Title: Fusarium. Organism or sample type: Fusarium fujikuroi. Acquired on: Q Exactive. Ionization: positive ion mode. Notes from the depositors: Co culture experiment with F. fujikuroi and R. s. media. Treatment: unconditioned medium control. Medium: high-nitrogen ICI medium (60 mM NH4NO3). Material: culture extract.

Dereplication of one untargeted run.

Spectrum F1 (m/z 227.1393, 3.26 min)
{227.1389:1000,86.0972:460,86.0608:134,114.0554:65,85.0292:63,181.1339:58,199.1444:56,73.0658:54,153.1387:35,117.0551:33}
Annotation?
The ion is C11H19N2O3+. Likely class: Carboxylic acids and derivatives. (p = 1.00).
Fragment ions: 73.0658: C4H9O+ (loss of C7H10N2O2); 85.0292: C4H5O2+ (loss of C7H14N2O); 86.0608: C4H8NO+ (loss of C7H11NO2); 86.0972: C5H12N+ (loss of C6H7NO3); 114.0554: C5H8NO2+ (loss of C6H11NO); 117.0551: C5H9O3+ (loss of C6H10N2); 153.1387: C9H17N2+ (loss of C2H2O3); 181.1339: C10H17N2O+ (loss of CH2O2); 199.1444: C10H19N2O2+ (loss of CO); 227.1389: C11H19N2O3+ precursor

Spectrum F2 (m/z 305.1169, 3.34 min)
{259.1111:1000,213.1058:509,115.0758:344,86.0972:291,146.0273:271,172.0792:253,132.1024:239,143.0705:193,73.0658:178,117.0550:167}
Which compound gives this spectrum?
Ion C12H21N2O5S+, likely [M+H]+ of C12H20N2O5S; structure open. Likely class: Carboxylic acids and derivatives. (p = 0.97).
Fragment ions: 73.0658: C4H9O+; 86.0972: C5H12N+; 115.0758: C6H11O2+ (loss of C6H10N2O3S); 117.0550: C5H9O3+ (loss of C7H12N2O2S); 132.1024: C6H14NO2+ (loss of C6H7NO3S); 146.0273: C5H8NO2S+ (loss of C7H13NO3); 172.0792: C8H14NOS+ (loss of C4H7NO4); 213.1058: C10H17N2OS+ (loss of C2H4O4); 259.1111: C11H19N2O3S+ (loss of CH2O2)

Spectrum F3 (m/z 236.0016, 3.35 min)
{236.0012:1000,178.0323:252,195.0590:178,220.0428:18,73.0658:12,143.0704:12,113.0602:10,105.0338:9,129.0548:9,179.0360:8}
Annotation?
Unknown.

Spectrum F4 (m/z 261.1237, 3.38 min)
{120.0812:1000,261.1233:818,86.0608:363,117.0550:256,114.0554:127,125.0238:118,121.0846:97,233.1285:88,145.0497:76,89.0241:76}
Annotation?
The ion is C14H17N2O3+. Likely class: Carboxylic acids and derivatives. (p = 1.00).
Fragment ions: 86.0608: C4H8NO+ (loss of C10H9NO2); 89.0241: C3H5O3+ (loss of C11H12N2); 114.0554: C5H8NO2+ (loss of C9H9NO); 117.0550: C5H9O3+ (loss of C9H8N2); 120.0812: C8H10N+ (loss of C6H7NO3); 125.0238: C6H5O3+ (loss of C8H12N2); 233.1285: C13H17N2O2+ (loss of CO); 261.1233: C14H17N2O3+ precursor

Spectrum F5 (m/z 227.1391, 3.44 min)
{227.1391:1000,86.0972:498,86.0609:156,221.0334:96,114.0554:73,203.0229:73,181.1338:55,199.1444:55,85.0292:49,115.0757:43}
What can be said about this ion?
Ion C11H19N2O3+, likely [M+H]+ of C11H18N2O3; structure open. Likely class: Carboxylic acids and derivatives. (p = 0.95).
Chance of each structure for C11H18N2O3 [M+H]+: CCC(C)C1NC(=O)C2C(O)CCN2C1=O: 0.06; CC(C)CC1NC(=O)C2C(O)CCN2C1=O: 0.04; none of these: 0.90
Fragment ions: 85.0292: C4H5O2+ (loss of C7H14N2O); 86.0609: C4H8NO+ (loss of C7H11NO2); 86.0972: C5H12N+ (loss of C6H7NO3); 114.0554: C5H8NO2+ (loss of C6H11NO); 115.0757: C6H11O2+ (loss of C5H8N2O); 181.1338: C10H17N2O+ (loss of CH2O2); 199.1444: C10H19N2O2+ (loss of CO); 227.1391: C11H19N2O3+ precursor

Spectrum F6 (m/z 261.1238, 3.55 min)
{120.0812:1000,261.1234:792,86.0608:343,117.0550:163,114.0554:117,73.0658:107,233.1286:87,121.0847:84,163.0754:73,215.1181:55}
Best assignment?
Ion C14H17N2O3+, likely [M+H]+ of C14H16N2O3; structure open. Likely class: Carboxylic acids and derivatives. (p = 0.97).
Chance of each structure for C14H16N2O3 [M+H]+: cyclo(Phe-4-Hyp), O=C1C(Cc2ccccc2)N=C(O)C2CC(O)CN12: 0.21; cyclo(-L-Phe-D-6-Hyp), O=C1C(Cc2ccccc2)N=C(O)C2(O)CCCN12: 0.16; none of these: 0.63
Fragment ions: 73.0658: C4H9O+ (loss of C10H8N2O2); 86.0608: C4H8NO+ (loss of C10H9NO2); 114.0554: C5H8NO2+ (loss of C9H9NO); 117.0550: C5H9O3+ (loss of C9H8N2); 120.0812: C8H10N+ (loss of C6H7NO3); 163.0754: C10H11O2+ (loss of C4H6N2O); 215.1181: C13H15N2O+ (loss of CH2O2); 233.1286: C13H17N2O2+ (loss of CO); 261.1234: C14H17N2O3+ precursor

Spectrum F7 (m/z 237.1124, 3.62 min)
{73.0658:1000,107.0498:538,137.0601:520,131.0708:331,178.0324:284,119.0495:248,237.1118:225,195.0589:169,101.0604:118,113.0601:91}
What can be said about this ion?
Ion C13H17O4+, likely [M+H]+ of C13H16O4; structure open. (p = 0.94).
Fragment ions: 73.0658: C4H9O+ (loss of C9H8O3); 101.0604: C5H9O2+ (loss of C8H8O2); 107.0498: C7H7O+ (loss of C6H10O3); 113.0601: C6H9O2+ (loss of C7H8O2); 119.0495: C8H7O+ (loss of C5H10O3); 131.0708: C6H11O3+ (loss of C7H6O); 137.0601: C8H9O2+ (loss of C5H8O2); 237.1118: C13H17O4+ precursor

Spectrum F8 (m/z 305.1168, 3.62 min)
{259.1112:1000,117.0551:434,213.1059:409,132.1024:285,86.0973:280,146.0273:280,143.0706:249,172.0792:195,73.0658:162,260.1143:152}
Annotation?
Ion C12H21N2O5S+, likely [M+H]+ of C12H20N2O5S; structure open. Likely class: Carboxylic acids and derivatives. (p = 0.98).
Fragment ions: 73.0658: C4H9O+; 86.0973: C5H12N+; 117.0551: C5H9O3+ (loss of C7H12N2O2S); 132.1024: C6H14NO2+ (loss of C6H7NO3S); 146.0273: C5H8NO2S+ (loss of C7H13NO3); 172.0792: C8H14NOS+ (loss of C4H7NO4); 213.1059: C10H17N2OS+ (loss of C2H4O4); 259.1112: C11H19N2O3S+ (loss of CH2O2)

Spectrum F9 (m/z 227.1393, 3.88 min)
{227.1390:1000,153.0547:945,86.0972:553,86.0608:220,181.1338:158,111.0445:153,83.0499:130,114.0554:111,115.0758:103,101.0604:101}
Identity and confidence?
Ion C11H19N2O3+, likely [M+H]+ of C11H18N2O3; structure open. Likely class: Carboxylic acids and derivatives. (p = 0.95).
Chance of each structure for C11H18N2O3 [M+H]+: CCC(C)C1NC(=O)C2C(O)CCN2C1=O: 0.10; CCC(C)C1NC(=O)C2CCC(O)N2C1=O: 0.03; none of these: 0.87
Fragment ions: 83.0499: C5H7O+ (loss of C6H12N2O2); 86.0608: C4H8NO+ (loss of C7H11NO2); 86.0972: C5H12N+ (loss of C6H7NO3); 101.0604: C5H9O2+ (loss of C6H10N2O); 111.0445: C6H7O2+ (loss of C5H12N2O); 114.0554: C5H8NO2+ (loss of C6H11NO); 115.0758: C6H11O2+ (loss of C5H8N2O); 153.0547: C8H9O3+ (loss of C3H10N2); 181.1338: C10H17N2O+ (loss of CH2O2); 227.1390: C11H19N2O3+ precursor

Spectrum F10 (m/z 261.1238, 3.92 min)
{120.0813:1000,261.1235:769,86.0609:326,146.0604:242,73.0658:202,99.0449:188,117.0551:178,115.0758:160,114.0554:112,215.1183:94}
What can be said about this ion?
Ion C14H17N2O3+, likely [M+H]+ of C14H16N2O3; structure open. Likely class: Carboxylic acids and derivatives. (p = 0.96).
Chance of each structure for C14H16N2O3 [M+H]+: cyclo(Phe-4-Hyp), O=C1C(Cc2ccccc2)N=C(O)C2CC(O)CN12: 0.20; cyclo(-L-Phe-D-6-Hyp), O=C1C(Cc2ccccc2)N=C(O)C2(O)CCCN12: 0.16; none of these: 0.64
Fragment ions: 73.0658: C4H9O+ (loss of C10H8N2O2); 86.0609: C4H8NO+ (loss of C10H9NO2); 99.0449: C5H7O2+ (loss of C9H10N2O); 114.0554: C5H8NO2+ (loss of C9H9NO); 115.0758: C6H11O2+ (loss of C8H6N2O); 117.0551: C5H9O3+ (loss of C9H8N2); 120.0813: C8H10N+ (loss of C6H7NO3); 146.0604: C9H8NO+ (loss of C5H9NO2); 215.1183: C13H15N2O+ (loss of CH2O2); 261.1235: C14H17N2O3+ precursor

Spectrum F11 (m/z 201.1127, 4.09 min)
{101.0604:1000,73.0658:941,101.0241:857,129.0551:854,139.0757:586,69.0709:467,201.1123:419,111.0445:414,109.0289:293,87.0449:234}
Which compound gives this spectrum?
The ion is C10H17O4+. (p = 0.97).
Fragment ions: 69.0709: C5H9+ (loss of C5H8O4); 73.0658: C4H9O+ (loss of C6H8O3); 87.0449: C4H7O2+ (loss of C6H10O2); 101.0241: C4H5O3+ (loss of C6H12O); 101.0604: C5H9O2+ (loss of C5H8O2); 109.0289: C6H5O2+ (loss of C4H12O2); 111.0445: C6H7O2+ (loss of C4H10O2); 129.0551: C6H9O3+ (loss of C4H8O); 139.0757: C8H11O2+ (loss of C2H6O2); 201.1123: C10H17O4+ precursor

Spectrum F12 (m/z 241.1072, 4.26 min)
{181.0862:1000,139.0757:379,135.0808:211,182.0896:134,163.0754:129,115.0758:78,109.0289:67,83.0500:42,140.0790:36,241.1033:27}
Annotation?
Tentative composition C12H17O5+. (p = 0.61).
Fragment ions: 83.0500: C5H7O+ (loss of C7H10O4); 109.0289: C6H5O2+ (loss of C6H12O3); 115.0758: C6H11O2+ (loss of C6H6O3); 135.0808: C9H11O+ (loss of C3H6O4); 139.0757: C8H11O2+ (loss of C4H6O3); 163.0754: C10H11O2+ (loss of C2H6O3); 181.0862: C10H13O3+ (loss of C2H4O2)

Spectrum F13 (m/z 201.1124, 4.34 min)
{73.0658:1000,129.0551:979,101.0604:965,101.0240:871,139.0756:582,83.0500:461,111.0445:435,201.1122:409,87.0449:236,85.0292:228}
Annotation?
The ion is C10H17O4+. (p = 0.97).
Fragment ions: 73.0658: C4H9O+ (loss of C6H8O3); 83.0500: C5H7O+ (loss of C5H10O3); 85.0292: C4H5O2+ (loss of C6H12O2); 87.0449: C4H7O2+ (loss of C6H10O2); 101.0240: C4H5O3+ (loss of C6H12O); 101.0604: C5H9O2+ (loss of C5H8O2); 111.0445: C6H7O2+ (loss of C4H10O2); 129.0551: C6H9O3+ (loss of C4H8O); 139.0756: C8H11O2+ (loss of C2H6O2); 201.1122: C10H17O4+ precursor

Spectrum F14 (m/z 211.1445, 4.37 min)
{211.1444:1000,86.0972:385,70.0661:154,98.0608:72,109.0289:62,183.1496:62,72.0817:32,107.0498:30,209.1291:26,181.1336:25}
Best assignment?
Ion C11H19N2O2+, likely [M+H]+ of C11H18N2O2; structure open. Likely class: Carboxylic acids and derivatives. (p = 1.00).
Chance of each structure for C11H18N2O2 [M+H]+: Cyclo(proline-leucine), CC(C)CC1NC(=O)C2CCCN2C1=O: 0.45; CC(C)C1CC(=O)N2CCCC2C(=O)N1: 0.04; none of these: 0.51
Fragment ions: 70.0661: C4H8N+ (loss of C7H11NO2); 72.0817: C4H10N+ (loss of C7H9NO2); 86.0972: C5H12N+ (loss of C6H7NO2); 98.0608: C5H8NO+ (loss of C6H11NO); 107.0498: C7H7O+ (loss of C4H12N2O); 109.0289: C6H5O2+ (loss of C5H14N2); 181.1336: C10H17N2O+ (loss of CH2O); 183.1496: C10H19N2O+ (loss of CO); 211.1444: C11H19N2O2+ precursor

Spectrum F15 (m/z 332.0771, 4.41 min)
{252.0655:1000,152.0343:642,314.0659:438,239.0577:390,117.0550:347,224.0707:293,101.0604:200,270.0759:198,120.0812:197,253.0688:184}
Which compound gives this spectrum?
C16H14NO7+ fits the precursor and fragments; [M+H]+ of C16H13NO7. Structure not assigned.
Fragment ions: 120.0812: C8H10N+; 152.0343: C7H6NO3+ (loss of C9H8O4); 224.0707: C14H10NO2+ (loss of C2H4O5); 239.0577: C14H9NO3+•; 252.0655: C15H10NO3+ (loss of CH4O4); 270.0759: C15H12NO4+ (loss of CH2O3); 314.0659: C16H12NO6+ (loss of H2O)

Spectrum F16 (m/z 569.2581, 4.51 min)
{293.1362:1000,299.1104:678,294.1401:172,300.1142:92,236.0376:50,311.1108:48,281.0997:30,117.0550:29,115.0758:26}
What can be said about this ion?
Unknown.

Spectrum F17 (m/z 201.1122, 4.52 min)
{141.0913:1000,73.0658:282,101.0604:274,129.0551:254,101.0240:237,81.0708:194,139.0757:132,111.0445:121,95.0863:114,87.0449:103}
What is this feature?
The ion is C10H17O4+. (p = 0.97).
Chance of each structure for C10H16O4 [M+H]+: 1,6-dioxacyclododecane-7,12-dione, O=C1CCCCC(=O)OCCCCO1: 0.10; none of these: 0.90
Fragment ions: 73.0658: C4H9O+ (loss of C6H8O3); 81.0708: C6H9+ (loss of C4H8O4); 87.0449: C4H7O2+ (loss of C6H10O2); 95.0863: C7H11+ (loss of C3H6O4); 101.0240: C4H5O3+ (loss of C6H12O); 101.0604: C5H9O2+ (loss of C5H8O2); 111.0445: C6H7O2+ (loss of C4H10O2); 129.0551: C6H9O3+ (loss of C4H8O); 139.0757: C8H11O2+ (loss of C2H6O2); 141.0913: C8H13O2+ (loss of C2H4O2)

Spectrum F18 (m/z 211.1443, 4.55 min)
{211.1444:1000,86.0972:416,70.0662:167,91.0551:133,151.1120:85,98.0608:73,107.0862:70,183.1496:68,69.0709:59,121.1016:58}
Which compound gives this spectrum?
Ion C11H19N2O2+, likely [M+H]+ of C11H18N2O2; structure open. Likely class: Carboxylic acids and derivatives. (p = 1.00).
Chance of each structure for C11H18N2O2 [M+H]+: Cyclo(proline-leucine), CC(C)CC1NC(=O)C2CCCN2C1=O: 0.45; none of these: 0.55
Fragment ions: 69.0709: C5H9+ (loss of C6H10N2O2); 70.0662: C4H8N+ (loss of C7H11NO2); 86.0972: C5H12N+ (loss of C6H7NO2); 91.0551: C7H7+ (loss of C4H12N2O2); 98.0608: C5H8NO+ (loss of C6H11NO); 107.0862: C8H11+ (loss of C3H8N2O2); 121.1016: C9H13+ (loss of C2H6N2O2); 151.1120: C10H15O+ (loss of CH4N2O); 183.1496: C10H19N2O+ (loss of CO); 211.1444: C11H19N2O2+ precursor

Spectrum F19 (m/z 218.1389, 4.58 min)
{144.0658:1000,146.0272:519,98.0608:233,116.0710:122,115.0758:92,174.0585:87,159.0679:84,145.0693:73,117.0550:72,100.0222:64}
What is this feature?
The ion is C10H20NO4+. Likely class: Carboxylic acids and derivatives. (p = 0.98).
Fragment ions: 98.0608: C5H8NO+ (loss of C5H12O3); 115.0758: C6H11O2+ (loss of C4H9NO2); 116.0710: C5H10NO2+ (loss of C5H10O2); 117.0550: C5H9O3+ (loss of C5H11NO); 144.0658: C6H10NO3+ (loss of C4H10O)

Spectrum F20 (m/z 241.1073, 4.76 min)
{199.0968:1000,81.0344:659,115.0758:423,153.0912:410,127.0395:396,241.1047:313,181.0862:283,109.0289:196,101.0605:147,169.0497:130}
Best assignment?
The ion is C12H17O5+. This ion alone may not settle the call. (p = 0.95).
Fragment ions: 81.0344: C5H5O+ (loss of C7H12O4); 101.0605: C5H9O2+ (loss of C7H8O3); 109.0289: C6H5O2+ (loss of C6H12O3); 115.0758: C6H11O2+ (loss of C6H6O3); 127.0395: C6H7O3+ (loss of C6H10O2); 153.0912: C9H13O2+ (loss of C3H4O3); 169.0497: C8H9O4+ (loss of C4H8O); 181.0862: C10H13O3+ (loss of C2H4O2); 199.0968: C10H15O4+ (loss of C2H2O)
